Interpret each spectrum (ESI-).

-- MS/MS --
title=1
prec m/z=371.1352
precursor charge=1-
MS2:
	59.014, 100 C2H3O2-
	61.988, 8
	71.014, 42 C3H3O2-
	72.993, 6 C2HO3-
	85.029, 13 C4H5O2-
	87.009, 6 C3H3O3-
	89.024, 45 C3H5O3-
	95.014, 5 C5H3O2-
	101.024, 24 C4H5O3-
	113.024, 17 C5H5O3-
	119.035, 18 C4H7O4-
	121.029, 20 C7H5O2-
	371.135, 81 C17H23O9- precursor
ID: C17H23O9-; most likely C17H24O9 as [M-H]-. No structure assigned. Energy setting: 27.5.

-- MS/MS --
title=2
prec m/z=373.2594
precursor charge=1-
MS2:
	57.035, 3 C3H5O-
	59.014, 3 C2H3O2-
	69.035, 2 C4H5O-
	71.014, 1 C3H3O2-
	73.029, 3 C3H5O2-
	87.045, 1 C4H7O2-
	137.097, 1 C9H13O-
	183.174, 1
	199.134, 9 C11H19O3-
	227.166, 3
	269.212, 2 C16H29O3-
	285.207, 12 C16H29O4- loss of C4H8O2
	295.229, 1
	311.225, 4
	313.238, 15 C18H33O4- loss of C2H4O2
	325.239, 9 C19H33O4- loss of CH4O2
	327.215, 1
	329.234, 4 C18H33O5- loss of C2H4O
	337.239, 1
	355.250, 2 C20H35O5- loss of H2O
	373.260, 100 C20H37O6- precursor
ID: Composition C20H37O6-; not identified further. Energy setting: 27.5.

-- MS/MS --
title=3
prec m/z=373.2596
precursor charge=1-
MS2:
	57.035, 6 C3H5O-
	59.014, 18 C2H3O2-
	69.034, 1 C4H5O-
	71.014, 1 C3H3O2-
	71.050, 3 C4H7O-
	73.029, 4 C3H5O2-
	85.029, 1 C4H5O2-
	85.066, 1 C5H9O-
	87.045, 5 C4H7O2-
	97.066, 3 C6H9O-
	111.082, 1 C7H11O-
	113.097, 3 C7H13O-
	115.076, 1 C6H11O2-
	127.113, 1 C8H15O-
	129.056, 1 C6H9O3-
	139.076, 1 C8H11O2-
	249.186, 1
	285.207, 11 C16H29O4- loss of C4H8O2
	295.229, 1 C18H31O3- loss of C2H6O3
	311.223, 3 C18H31O4- loss of C2H6O2
	313.239, 9 C18H33O4- loss of C2H4O2
	325.238, 8 C19H33O4- loss of CH4O2
	329.234, 2
	329.268, 1 C19H37O4- loss of CO2
	355.249, 4 C20H35O5- loss of H2O
	373.260, 100 C20H37O6- precursor
ID: Composition C20H37O6-; not identified further. Energy setting: 27.5.

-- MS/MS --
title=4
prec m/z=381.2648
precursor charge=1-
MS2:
	153.128, 6 C10H17O-
	165.128, 7 C11H17O-
	170.058, 5
	179.108, 11 C11H15O2-
	181.123, 34 C11H17O2-
	199.134, 100 C11H19O3-
	215.129, 4 C11H19O4-
	363.255, 5 C22H35O4- loss of H2O
ID: Composition C22H37O5-; not identified further. Energy setting: 27.5.

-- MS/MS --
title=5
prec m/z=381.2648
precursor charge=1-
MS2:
	61.988, 8
	170.058, 7
	277.181, 100 C17H25O3-
	279.197, 21 C17H27O3-
	295.191, 85 C17H27O4- loss of C5H10O
	363.254, 16 C22H35O4- loss of H2O
ID: C22H37O5-; most likely C22H38O5 as [M-H]-. No structure assigned. Class: Fatty Acyls. Energy setting: 27.5.

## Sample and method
Study organism: Triticum aestivum
Instrument: Q Exactive
Title: Reference metabolome of Triticum aestivum, several tissues, redundant spectra removed
